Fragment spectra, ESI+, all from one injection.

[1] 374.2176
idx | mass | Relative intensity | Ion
1 | 83.049 | 5 | C5H7O+
2 | 95.086 | 2 | 
3 | 97.065 | 4 | 
4 | 105.070 | 2 | 
5 | 109.065 | 2 | 
6 | 111.044 | 35 | C6H7O2+
7 | 115.075 | 10 | C6H11O2+
8 | 123.081 | 2 | 
9 | 128.107 | 25 | C7H14NO+
10 | 129.055 | 13 | C6H9O3+
11 | 135.080 | 2 | 
12 | 143.070 | 11 | C7H11O3+
13 | 156.102 | 37 | C8H14NO2+
14 | 161.081 | 6 | C7H13O4+
15 | 169.086 | 6 | C9H13O3+
16 | 201.112 | 100 | C10H17O4+
17 | 214.144 | 6 | C11H20NO3+
18 | 325.163 | 2 | 
Tentative composition C18H32NO7+. RT 7.6 min.

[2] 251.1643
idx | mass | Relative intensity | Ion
1 | 121.065 | 25 | C8H9O+
2 | 131.086 | 25 | C10H11+
3 | 133.101 | 22 | C10H13+
4 | 145.101 | 36 | C11H13+
5 | 147.117 | 23 | C11H15+
6 | 149.097 | 23 | C10H13O+
7 | 159.081 | 23 | 
8 | 159.117 | 23 | C12H15+ (C3H8O3 lost)
9 | 173.096 | 30 | C12H13O+ (C3H10O2 lost)
10 | 173.133 | 26 | C13H17+ (C2H6O3 lost)
11 | 177.091 | 29 | C11H13O2+ (C4H10O lost)
12 | 187.076 | 32 | 
13 | 191.107 | 55 | C12H15O2+ (C3H8O lost)
14 | 191.143 | 100 | C13H19O+ (C2H4O2 lost)
15 | 219.102 | 34 | 
16 | 233.118 | 23 | 
17 | 233.153 | 43 | C15H21O2+ (H2O lost)
18 | 251.164 | 91 | precursor
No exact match. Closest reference: artemisinin, CC1CCC2C(C)C(=O)OC3OC4(C)CCC1C32OO4 ([M+H-H2O]+ 265.1434), shifted by -13.9793 (+H2 -O). That gives C15H23O3+. The formula is firmer than the structure. RT 7.8 min.

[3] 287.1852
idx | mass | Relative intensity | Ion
1 | 81.034 | 100 | C5H5O+
2 | 81.070 | 8 | C6H9+
3 | 93.070 | 9 | C7H9+
4 | 95.086 | 11 | C7H11+
5 | 107.085 | 10 | C8H11+
6 | 113.096 | 9 | C7H13O+
7 | 119.085 | 9 | C9H11+
8 | 121.101 | 10 | C9H13+
9 | 141.055 | 80 | C7H9O3+
10 | 149.096 | 9 | C10H13O+
11 | 159.117 | 12 | C12H15+
12 | 173.133 | 9 | C13H17+
13 | 177.128 | 22 | C12H17O+
14 | 191.143 | 20 | C13H19O+ (C2H8O4 lost)
15 | 195.138 | 8 | C12H19O2+ (C3H8O3 lost)
16 | 219.139 | 10 | C14H19O2+ (CH8O3 lost)
17 | 227.144 | 9 | 
18 | 251.164 | 17 | C15H23O3+ (2 H2O lost)
Composition C15H27O5+; not identified further. Another ion of the same compound would help confirm this. RT 7.8 min.

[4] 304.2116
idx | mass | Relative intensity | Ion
1 | 95.049 | 8 | C6H7O+
2 | 97.065 | 28 | C6H9O+
3 | 99.081 | 20 | C6H11O+
4 | 107.049 | 7 | C7H7O+
5 | 117.091 | 12 | C6H13O2+
6 | 121.065 | 16 | C8H9O+
7 | 137.060 | 6 | C8H9O2+
8 | 139.076 | 9 | C8H11O2+
9 | 167.071 | 17 | C9H11O3+
10 | 172.956 | 24 | 
11 | 177.128 | 16 | C12H17O+
12 | 191.143 | 15 | C13H19O+
13 | 195.138 | 100 | C12H19O2+
14 | 219.138 | 18 | C14H19O2+ (CH11NO3 lost)
15 | 237.149 | 97 | C14H21O3+ (CH9NO2 lost)
16 | 251.164 | 24 | C15H23O3+ (2 H2O + NH3 lost)
17 | 255.159 | 18 | C14H23O4+ (CH7NO lost)
18 | 273.170 | 8 | C14H25O5+ (CH5N lost)
Ion C15H30NO5+, likely [M+NH4]+ of C15H26O5; structure open. RT 8.0 min.

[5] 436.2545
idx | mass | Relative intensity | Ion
1 | 81.070 | 35 | C6H9+
2 | 83.086 | 51 | C6H11+
3 | 87.044 | 35 | C4H7O2+
4 | 95.086 | 34 | C7H11+
5 | 99.044 | 83 | C5H7O2+
6 | 111.044 | 43 | C6H7O2+
7 | 111.081 | 36 | C7H11O+
8 | 157.086 | 34 | C8H13O3+
9 | 175.097 | 66 | C8H15O4+
10 | 187.097 | 37 | C9H15O4+
11 | 201.112 | 78 | C10H17O4+
12 | 213.112 | 82 | C11H17O4+
13 | 231.122 | 100 | C11H19O5+
14 | 245.138 | 97 | C12H21O5+
15 | 373.205 | 38 | 
16 | 383.185 | 37 | 
17 | 401.194 | 59 | 
18 | 419.209 | 64 | 
Ion C20H38NO9+, likely [M+NH4]+ of C20H34O9; structure open. RT 8.1 min.

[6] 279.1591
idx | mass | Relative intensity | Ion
1 | 105.070 | 13 | C8H9+
2 | 131.086 | 19 | C10H11+
3 | 133.101 | 15 | C10H13+
4 | 145.101 | 14 | C11H13+
5 | 149.024 | 12 | C8H5O3+
6 | 159.081 | 12 | C11H11O+
7 | 159.117 | 70 | C12H15+
8 | 169.101 | 16 | C13H13+
9 | 173.097 | 15 | C12H13O+
10 | 187.112 | 36 | C13H15O+ (C3H8O3 lost)
11 | 201.128 | 14 | C14H17O+ (C2H6O3 lost)
12 | 215.107 | 17 | C14H15O2+ (C2H8O2 lost)
13 | 219.102 | 12 | C13H15O3+ (C3H8O lost)
14 | 219.138 | 25 | C14H19O2+ (C2H4O2 lost)
15 | 233.154 | 12 | C15H21O2+ (CH2O2 lost)
16 | 247.133 | 25 | C15H19O3+ (CH4O lost)
17 | 261.149 | 16 | C16H21O3+ (H2O lost)
18 | 279.159 | 100 | precursor
Composition C16H23O4+; not identified further. RT 8.2 min.

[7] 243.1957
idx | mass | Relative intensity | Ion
1 | 81.070 | 24 | C6H9+
2 | 83.086 | 20 | C6H11+
3 | 95.086 | 56 | C7H11+
4 | 97.101 | 21 | C7H13+
5 | 109.101 | 51 | C8H13+
6 | 119.086 | 14 | C9H11+
7 | 123.117 | 18 | C9H15+
8 | 133.101 | 20 | C10H13+
9 | 147.117 | 31 | C11H15+ (C3H12O3 lost)
10 | 149.133 | 13 | C11H17+ (C3H10O3 lost)
11 | 163.148 | 13 | C12H19+ (C2H8O3 lost)
12 | 165.128 | 15 | C11H17O+ (C3H10O2 lost)
13 | 165.164 | 100 | C12H21+ (C2H6O3 lost)
14 | 189.164 | 72 | C14H21+ (3 H2O lost)
15 | 193.123 | 16 | 
16 | 207.175 | 62 | C14H23O+ (2 H2O lost)
17 | 225.185 | 12 | C14H25O2+ (H2O lost)
18 | 243.194 | 31 | precursor
Level 3: related to the [M+H]+ ion of 3-hydroxylauric acid, CCCCCCCCCC(O)CC(=O)O, with +C2H2 (+26.0157 Da). So [M+H]+ of C14H26O3. Probably C2H2 more (two carbons and a double bond); the site is not known. The scaffold is a hypothesis. RT 8.3 min.

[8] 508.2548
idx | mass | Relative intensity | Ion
1 | 95.086 | 15 | C7H11+
2 | 99.044 | 16 | C5H7O2+
3 | 105.070 | 14 | C8H9+
4 | 107.086 | 11 | C8H11+
5 | 109.065 | 12 | C7H9O+
6 | 109.101 | 15 | C8H13+
7 | 115.039 | 43 | C5H7O3+
8 | 121.101 | 12 | C9H13+
9 | 131.086 | 11 | C10H11+
10 | 133.102 | 12 | C10H13+
11 | 135.081 | 74 | C9H11O+
12 | 145.102 | 12 | C11H13+
13 | 161.096 | 12 | C11H13O+
14 | 165.091 | 13 | C10H13O2+
15 | 173.096 | 100 | C12H13O+
16 | 191.107 | 11 | C12H15O2+
17 | 209.117 | 91 | C12H17O3+
18 | 473.214 | 29 | 
Ion C26H38NO9+, likely [M+NH4]+ of C26H34O9; structure open. Likely class: Benzene and substituted derivatives. RT 8.3 min.

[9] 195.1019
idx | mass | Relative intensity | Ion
1 | 79.054 | 10 | C6H7+
2 | 83.049 | 12 | C5H7O+
3 | 89.060 | 12 | 
4 | 93.070 | 24 | C7H9+
5 | 95.049 | 17 | C6H7O+
6 | 95.086 | 10 | C7H11+
7 | 107.086 | 26 | C8H11+ (C3H4O3 lost)
8 | 111.044 | 12 | C6H7O2+ (C5H8O lost)
9 | 121.065 | 15 | C8H9O+ (C3H6O2 lost)
10 | 121.101 | 31 | C9H13+ (C2H2O3 lost)
11 | 135.081 | 30 | C9H11O+ (C2H4O2 lost)
12 | 135.117 | 34 | 
13 | 139.039 | 25 | C7H7O3+ (C4H8 lost)
14 | 149.097 | 18 | C10H13O+ (CH2O2 lost)
15 | 149.133 | 11 | 
16 | 163.076 | 10 | C10H11O2+ (CH4O lost)
17 | 177.128 | 11 | 
18 | 195.102 | 100 | precursor
Composition C11H15O3+; not identified further. RT 8.3 min.

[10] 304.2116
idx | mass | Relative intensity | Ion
1 | 81.070 | 4 | 
2 | 95.049 | 8 | C6H7O+
3 | 97.065 | 5 | C6H9O+
4 | 99.044 | 13 | C5H7O2+
5 | 99.080 | 6 | C6H11O+
6 | 121.065 | 5 | C8H9O+
7 | 131.070 | 25 | C6H11O3+
8 | 137.060 | 6 | C8H9O2+
9 | 139.076 | 7 | C8H11O2+
10 | 167.071 | 3 | 
11 | 177.127 | 10 | C12H17O+
12 | 191.143 | 9 | C13H19O+
13 | 195.138 | 100 | C12H19O2+
14 | 219.138 | 12 | C14H19O2+ (CH11NO3 lost)
15 | 237.149 | 47 | C14H21O3+ (CH9NO2 lost)
16 | 251.164 | 18 | C15H23O3+ (2 H2O + NH3 lost)
17 | 255.159 | 20 | C14H23O4+ (CH7NO lost)
18 | 269.175 | 6 | C15H25O4+ (H2O + NH3 lost)
Ion C15H30NO5+, likely [M+NH4]+ of C15H26O5; structure open. RT 8.4 min.

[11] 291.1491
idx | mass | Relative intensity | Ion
1 | 91.054 | 21 | C7H7+
2 | 129.070 | 3 | 
3 | 130.065 | 29 | C9H8N+
4 | 144.081 | 8 | C10H10N+
5 | 145.101 | 1 | 
6 | 156.081 | 100 | C11H10N+
7 | 157.101 | 1 | 
8 | 171.117 | 2 | 
9 | 172.100 | 2 | 
10 | 173.108 | 67 | C11H13N2+
11 | 213.127 | 1 | 
12 | 217.122 | 1 | 
13 | 231.138 | 2 | 
14 | 245.153 | 1 | 
15 | 273.148 | 2 | 
16 | 273.184 | 1 | 
17 | 274.123 | 1 | 
18 | 291.150 | 16 | precursor
Ion C19H19N2O+, likely [M+H]+ of C19H18N2O; structure open. RT 8.4 min.
Ranked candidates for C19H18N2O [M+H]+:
0.50 O=C(Cc1ccccc1)N1CCc2c([nH]c3ccccc23)C1
0.06 O=C(Cc1ccccc1)N1CCc2[nH]c3ccccc3c2C1
0.44 not listed

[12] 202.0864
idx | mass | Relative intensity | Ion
1 | 115.054 | 4 | C9H7+ (C3H5NO2 lost)
2 | 124.120 | 2 | 
3 | 142.065 | 15 | C10H8N+ (C2H4O2 lost)
4 | 143.073 | 15 | C10H9N+•
5 | 144.081 | 1 | 
6 | 160.076 | 2 | 
7 | 170.060 | 99 | C11H8NO+ (CH4O lost)
8 | 174.091 | 1 | 
9 | 187.063 | 5 | 
10 | 202.086 | 100 | precursor
Composition C12H12NO2+; not identified further. RT 8.4 min.

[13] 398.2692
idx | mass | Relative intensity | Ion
1 | 105.070 | 2 | 
2 | 107.086 | 2 | 
3 | 115.075 | 3 | 
4 | 119.086 | 3 | 
5 | 121.101 | 5 | C9H13+
6 | 133.101 | 4 | 
7 | 147.117 | 7 | C11H15+
8 | 175.112 | 7 | C12H15O+
9 | 177.091 | 2 | 
10 | 269.154 | 17 | C18H21O2+
11 | 297.149 | 10 | C19H21O3+
12 | 303.159 | 2 | 
13 | 331.154 | 3 | 
14 | 349.165 | 3 | 
15 | 353.212 | 100 | C23H29O3+ (C2H7N lost)
16 | 354.173 | 5 | 
17 | 363.180 | 3 | 
18 | 381.191 | 2 | 
Composition C25H36NO3+; not identified further. RT 8.5 min.

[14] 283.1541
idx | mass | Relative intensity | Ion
1 | 115.039 | 1 | 
2 | 121.065 | 3 | 
3 | 123.044 | 7 | C7H7O2+
4 | 125.060 | 10 | C7H9O2+
5 | 149.060 | 3 | 
6 | 153.091 | 1 | 
7 | 167.070 | 15 | C9H11O3+
8 | 177.128 | 1 | 
9 | 195.065 | 2 | 
10 | 205.122 | 2 | 
11 | 223.133 | 100 | C13H19O3+ (C2H4O2 lost)
12 | 251.128 | 39 | C14H19O4+ (CH4O lost)
13 | 283.154 | 3 | precursor
Composition C15H23O5+; not identified further. RT 8.6 min.

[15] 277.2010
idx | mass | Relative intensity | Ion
1 | 81.070 | 5 | C6H9+
2 | 85.101 | 5 | C6H13+
3 | 95.086 | 8 | C7H11+
4 | 99.081 | 5 | C6H11O+
5 | 105.070 | 5 | C8H9+
6 | 113.096 | 7 | C7H13O+
7 | 119.086 | 6 | C9H11+
8 | 123.080 | 5 | C8H11O+
9 | 137.096 | 4 | C9H13O+
10 | 157.101 | 6 | 
11 | 161.133 | 6 | C12H17+
12 | 171.138 | 100 | C10H19O2+
13 | 203.143 | 5 | 
14 | 217.122 | 8 | 
15 | 221.154 | 10 | 
16 | 231.138 | 6 | 
17 | 245.116 | 5 | 
18 | 259.132 | 8 | 
Ion C14H29O5+, likely [M+H]+ of C14H28O5; structure open. RT 8.7 min.
Ranked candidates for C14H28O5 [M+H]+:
0.18 2-[2-(2-hydroxyethoxy)ethoxy]ethyl octanoate, CCCCCCCC(=O)OCCOCCOCCO
0.82 not listed

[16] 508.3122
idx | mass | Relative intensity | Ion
1 | 83.049 | 6 | C5H7O+
2 | 85.029 | 6 | C4H5O2+
3 | 93.070 | 5 | C7H9+
4 | 95.086 | 7 | C7H11+
5 | 101.060 | 15 | C5H9O2+
6 | 107.086 | 5 | C8H11+
7 | 109.101 | 5 | C8H13+
8 | 111.044 | 32 | C6H7O2+
9 | 129.055 | 24 | C6H9O3+
10 | 135.081 | 5 | C9H11O+
11 | 147.066 | 8 | C6H11O4+
12 | 165.091 | 5 | C10H13O2+
13 | 183.102 | 9 | C10H15O3+
14 | 201.112 | 68 | C10H17O4+
15 | 255.160 | 5 | C14H23O4+
16 | 273.170 | 100 | C14H25O5+
17 | 401.218 | 51 | 
18 | 473.276 | 28 | C24H41O9+ (H2O + NH3 lost)
Ion C24H46NO10+, likely [M+NH4]+ of C24H42O10; structure open. RT 8.7 min.
Ranked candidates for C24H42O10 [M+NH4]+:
0.40 O=C(CCCCC(=O)OCCCCOC(=O)CCCCC(=O)OCCCCO)OCCCCO
0.60 not listed

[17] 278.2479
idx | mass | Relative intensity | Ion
1 | 81.069 | 2 | 
2 | 83.085 | 2 | 
3 | 95.085 | 3 | 
4 | 105.033 | 2 | 
5 | 105.069 | 2 | 
6 | 107.048 | 2 | 
7 | 107.086 | 2 | 
8 | 109.100 | 2 | 
9 | 121.065 | 8 | C8H9O+
10 | 121.102 | 3 | 
11 | 135.081 | 16 | C9H11O+
12 | 149.096 | 57 | C10H13O+
13 | 156.138 | 7 | C9H18NO+
14 | 163.112 | 9 | C11H15O+
15 | 177.128 | 13 | C12H17O+
16 | 191.142 | 2 | 
17 | 233.190 | 100 | C16H25O+ (C2H7N lost)
18 | 278.249 | 94 | precursor
Composition C18H32NO+; not identified further. RT 8.8 min.

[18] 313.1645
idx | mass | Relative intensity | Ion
1 | 81.070 | 5 | C6H9+
2 | 87.044 | 58 | C4H7O2+
3 | 89.060 | 4 | 
4 | 93.070 | 4 | 
5 | 95.086 | 3 | 
6 | 97.065 | 3 | 
7 | 107.086 | 3 | 
8 | 109.065 | 3 | 
9 | 119.086 | 3 | 
10 | 121.065 | 100 | C8H9O+
11 | 121.101 | 4 | C9H13+
12 | 133.101 | 3 | 
13 | 135.080 | 3 | 
14 | 137.060 | 10 | C8H9O2+
15 | 163.076 | 3 | 
16 | 175.113 | 3 | 
17 | 207.102 | 54 | C12H15O3+
18 | 277.181 | 5 | 
Ion C16H25O6+, likely [M+H]+ of C16H24O6; structure open. RT 8.8 min.
Ranked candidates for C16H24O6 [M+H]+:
0.13 COc1ccc(CCC(=O)OCCOCCOCCO)cc1 (in silico)
0.87 not listed

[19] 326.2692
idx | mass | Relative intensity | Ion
1 | 80.050 | 14 | C5H6N+
2 | 81.070 | 7 | C6H9+
3 | 82.065 | 42 | C5H8N+
4 | 83.086 | 7 | C6H11+
5 | 91.054 | 3 | 
6 | 93.070 | 6 | C7H9+
7 | 94.065 | 13 | C6H8N+
8 | 95.086 | 4 | C7H11+
9 | 97.101 | 8 | C7H13+
10 | 110.060 | 22 | C6H8NO+
11 | 112.076 | 13 | C6H10NO+
12 | 119.086 | 5 | C9H11+
13 | 181.159 | 38 | C12H21O+
14 | 272.237 | 3 | 
15 | 277.144 | 10 | 
16 | 278.248 | 6 | C18H32NO+ (CH4O2 lost)
17 | 290.248 | 13 | C19H32NO+ (2 H2O lost)
18 | 308.258 | 100 | C19H34NO2+ (H2O lost)
Composition C19H36NO3+; not identified further. RT 8.9 min.

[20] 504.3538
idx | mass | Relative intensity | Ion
1 | 87.044 | 19 | C4H7O2+
2 | 89.060 | 100 | C4H9O2+
3 | 93.070 | 15 | C7H9+
4 | 105.070 | 14 | C8H9+
5 | 121.065 | 23 | C8H9O+
6 | 133.065 | 38 | C9H9O+
7 | 133.086 | 69 | C6H13O3+
8 | 135.081 | 18 | C9H11O+
9 | 147.080 | 24 | C10H11O+
10 | 161.096 | 18 | C11H13O+
11 | 175.112 | 40 | C12H15O+
12 | 177.113 | 19 | C8H17O4+
13 | 219.138 | 26 | C14H19O2+
14 | 231.175 | 20 | C16H23O+
15 | 275.201 | 32 | C18H27O2+
16 | 291.195 | 23 | 
17 | 413.255 | 35 | 
18 | 469.316 | 38 | C26H45O7+ (H2O + NH3 lost)
Ion C26H50NO8+, likely [M+NH4]+ of C26H46O8; structure open. RT 8.9 min.

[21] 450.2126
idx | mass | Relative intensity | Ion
1 | 83.086 | 20 | C6H11+
2 | 93.070 | 23 | C7H9+
3 | 95.086 | 23 | C7H11+
4 | 111.081 | 20 | C7H11O+
5 | 119.086 | 16 | C9H11+
6 | 121.101 | 18 | C9H13+
7 | 125.096 | 23 | C8H13O+
8 | 135.080 | 39 | C9H11O+
9 | 145.102 | 24 | C11H13+
10 | 175.097 | 25 | C8H15O4+
11 | 213.112 | 54 | C11H17O4+
12 | 215.128 | 17 | C11H19O4+
13 | 231.121 | 21 | 
14 | 237.112 | 100 | C13H17O4+
15 | 401.199 | 23 | 
16 | 415.235 | 52 | 
17 | 447.348 | 16 | 
18 | 450.216 | 31 | precursor
Ion C23H32NO8+, likely [M+NH4]+ of C23H28O8; structure open. Likely class: Benzene and substituted derivatives. RT 8.9 min.

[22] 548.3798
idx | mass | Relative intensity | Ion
1 | 87.044 | 20 | C4H7O2+
2 | 89.060 | 100 | C4H9O2+
3 | 105.070 | 9 | C8H9+
4 | 121.065 | 13 | C8H9O+
5 | 133.065 | 35 | C9H9O+
6 | 133.086 | 78 | C6H13O3+
7 | 147.081 | 20 | C10H11O+
8 | 161.096 | 17 | C11H13O+
9 | 175.112 | 40 | C12H15O+
10 | 177.113 | 25 | C8H17O4+
11 | 219.139 | 23 | C14H19O2+
12 | 231.174 | 25 | C16H23O+
13 | 263.164 | 11 | C16H23O3+
14 | 275.201 | 28 | C18H27O2+
15 | 319.226 | 12 | 
16 | 443.265 | 10 | 
17 | 457.281 | 30 | 
18 | 513.344 | 29 | C28H49O8+ (H2O + NH3 lost)
Ion C28H54NO9+, likely [M+NH4]+ of C28H50O9; structure open. RT 8.9 min.

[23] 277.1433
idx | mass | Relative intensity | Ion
1 | 93.070 | 15 | C7H9+
2 | 105.070 | 12 | C8H9+
3 | 121.101 | 12 | C9H13+
4 | 145.102 | 13 | C11H13+
5 | 157.101 | 14 | C12H13+
6 | 165.091 | 29 | C10H13O2+
7 | 171.117 | 14 | C13H15+
8 | 189.091 | 28 | C12H13O2+ (C4H8O2 lost)
9 | 189.128 | 17 | C13H17O+ (C3H4O3 lost)
10 | 199.112 | 13 | C14H15O+ (C2H6O3 lost)
11 | 203.107 | 26 | C13H15O2+ (C3H6O2 lost)
12 | 213.128 | 14 | C15H17O+ (CH2O2 + H2O lost)
13 | 215.107 | 22 | C14H15O2+ (C2H6O2 lost)
14 | 217.122 | 37 | C14H17O2+ (C2H4O2 lost)
15 | 231.138 | 100 | C15H19O2+ (CH2O2 lost)
16 | 241.122 | 32 | C16H17O2+ (2 H2O lost)
17 | 259.133 | 80 | C16H19O3+ (H2O lost)
18 | 277.144 | 41 | precursor
Ion C16H21O4+, likely [M+H]+ of C16H20O4; structure open. RT 9.1 min.
Ranked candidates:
0.21 CC1=C(C)C(=O)C(CCC2(C)CCC(=O)O2)=C(C)C1=O as [M+H]+
0.16 CC(=CCC1=C(C)C(=O)C(C)=C(C)C1=O)CCC(=O)O as [M+H]+
0.07 Tocopheronic acid, CC1=C(C)C(=O)C(CCC(C)(O)CCC(=O)O)=C(C)C1=O as [M+H-H2O]+
0.56 not listed

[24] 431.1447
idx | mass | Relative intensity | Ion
1 | 83.049 | 3 | 
2 | 97.101 | 3 | 
3 | 101.060 | 4 | C5H9O2+
4 | 107.086 | 2 | 
5 | 111.044 | 13 | C6H7O2+
6 | 125.096 | 4 | 
7 | 129.055 | 8 | C6H9O3+
8 | 169.047 | 7 | C6H10NaO4+
9 | 169.086 | 4 | 
10 | 187.097 | 17 | C9H15O4+
11 | 209.079 | 7 | C9H14NaO4+
12 | 227.128 | 6 | C12H19O4+
13 | 245.055 | 8 | C9H15ClNaO4+
14 | 263.105 | 8 | 
15 | 285.087 | 3 | 
16 | 373.186 | 4 | C18H29O8+ (ClNa lost)
17 | 395.168 | 100 | C18H28NaO8+ (HCl lost)
18 | 431.145 | 64 | precursor
Ion C18H29ClNaO8+, likely [M+Na]+ of C18H29ClO8; structure open. RT 9.2 min.

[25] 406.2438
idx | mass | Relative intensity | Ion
1 | 81.070 | 28 | C6H9+
2 | 90.055 | 98 | C3H8NO2+
3 | 93.070 | 26 | C7H9+
4 | 97.065 | 44 | C6H9O+
5 | 99.081 | 61 | C6H11O+
6 | 105.070 | 28 | C8H9+
7 | 109.065 | 100 | C7H9O+
8 | 119.086 | 39 | C9H11+
9 | 127.075 | 36 | C7H11O2+
10 | 129.070 | 27 | C10H9+
11 | 131.086 | 38 | C10H11+
12 | 143.086 | 30 | C11H11+
13 | 145.101 | 31 | C11H13+
14 | 149.096 | 51 | C10H13O+
15 | 157.101 | 31 | C12H13+
16 | 171.117 | 26 | C13H15+
17 | 175.112 | 26 | C12H15O+
18 | 185.133 | 37 | C14H17+
Composition C19H36NO8+; not identified further. RT 9.2 min.

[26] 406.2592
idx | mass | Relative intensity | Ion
1 | 90.055 | 100 | C3H8NO2+
2 | 91.054 | 25 | C7H7+
3 | 93.070 | 27 | C7H9+
4 | 97.065 | 35 | C6H9O+
5 | 99.081 | 58 | C6H11O+
6 | 109.065 | 91 | C7H9O+
7 | 119.086 | 34 | C9H11+
8 | 127.075 | 34 | C7H11O2+
9 | 129.070 | 25 | C10H9+
10 | 131.086 | 39 | C10H11+
11 | 133.101 | 25 | C10H13+
12 | 143.086 | 30 | C11H11+
13 | 145.101 | 27 | C11H13+
14 | 149.096 | 49 | C10H13O+
15 | 157.101 | 28 | C12H13+
16 | 159.117 | 26 | C12H15+
17 | 175.112 | 25 | C12H15O+
18 | 185.133 | 36 | C14H17+
Composition C23H36NO5+; not identified further. RT 9.2 min.

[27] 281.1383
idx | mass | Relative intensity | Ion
1 | 81.070 | 7 | C6H9+
2 | 107.086 | 14 | C8H11+
3 | 109.065 | 4 | C7H9O+
4 | 111.044 | 11 | C6H7O2+
5 | 119.086 | 5 | C9H11+
6 | 125.060 | 5 | C7H9O2+
7 | 137.060 | 100 | C8H9O2+
8 | 175.148 | 7 | C13H19+
9 | 185.133 | 10 | C14H17+ (CH4O5 lost)
10 | 203.143 | 13 | C14H19O+ (CH2O4 lost)
11 | 213.128 | 10 | 
12 | 221.118 | 67 | C13H17O3+ (C2H4O2 lost)
13 | 221.150 | 8 | 
14 | 231.138 | 8 | 
15 | 249.112 | 23 | C14H17O4+ (CH4O lost)
16 | 249.149 | 38 | 
17 | 267.159 | 44 | 
18 | 281.139 | 6 | precursor
Composition C15H21O5+; not identified further. RT 9.2 min.

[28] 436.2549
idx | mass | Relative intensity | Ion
1 | 97.101 | 24 | C7H13+
2 | 107.086 | 13 | C8H11+
3 | 111.044 | 52 | C6H7O2+
4 | 115.075 | 20 | C6H11O2+
5 | 125.096 | 45 | C8H13O+
6 | 129.055 | 30 | C6H9O3+
7 | 135.081 | 10 | C9H11O+
8 | 143.071 | 19 | C7H11O3+
9 | 156.102 | 10 | C8H14NO2+
10 | 161.081 | 14 | C7H13O4+
11 | 185.081 | 15 | C9H13O4+
12 | 189.112 | 16 | C9H17O4+
13 | 203.128 | 27 | C10H19O4+
14 | 217.107 | 26 | C10H17O5+
15 | 227.128 | 26 | C12H19O4+
16 | 259.154 | 63 | C13H23O5+
17 | 263.105 | 20 | 
18 | 401.218 | 100 | C20H33O8+ (H2O + NH3 lost)
Ion C20H38NO9+, likely [M+NH4]+ of C20H34O9; structure open. RT 9.3 min.

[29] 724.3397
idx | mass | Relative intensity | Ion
1 | 83.049 | 4 | 
2 | 87.044 | 16 | C4H7O2+
3 | 105.055 | 1 | 
4 | 155.070 | 100 | C8H11O3+
5 | 169.086 | 1 | 
6 | 173.081 | 14 | C8H13O4+
7 | 191.092 | 4 | C8H15O5+
8 | 230.248 | 2 | 
9 | 241.107 | 12 | C12H17O5+
10 | 259.118 | 17 | C12H19O6+
11 | 277.127 | 4 | 
12 | 304.284 | 2 | 
13 | 327.143 | 1 | 
14 | 345.155 | 11 | C16H25O8+
15 | 363.165 | 2 | 
16 | 431.192 | 4 | 
17 | 447.347 | 2 | 
18 | 449.201 | 1 | 
Ion C32H54NO17+, likely [M+NH4]+ of C32H50O17; structure open. Likely class: Carboxylic acids and derivatives. RT 9.4 min.
Ranked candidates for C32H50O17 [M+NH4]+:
0.24 CC(O)CC(=O)OC(C)CC(=O)OC(C)CC(=O)OC(C)CC(=O)OC(C)CC(=O)OC(C)CC(=O)OC(C)CC(=O)OC(C)CC(=O)O (in silico)
0.76 not listed

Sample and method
Source given for the study: environmental samples
Mass spectrometer: Q Exactive
Sample: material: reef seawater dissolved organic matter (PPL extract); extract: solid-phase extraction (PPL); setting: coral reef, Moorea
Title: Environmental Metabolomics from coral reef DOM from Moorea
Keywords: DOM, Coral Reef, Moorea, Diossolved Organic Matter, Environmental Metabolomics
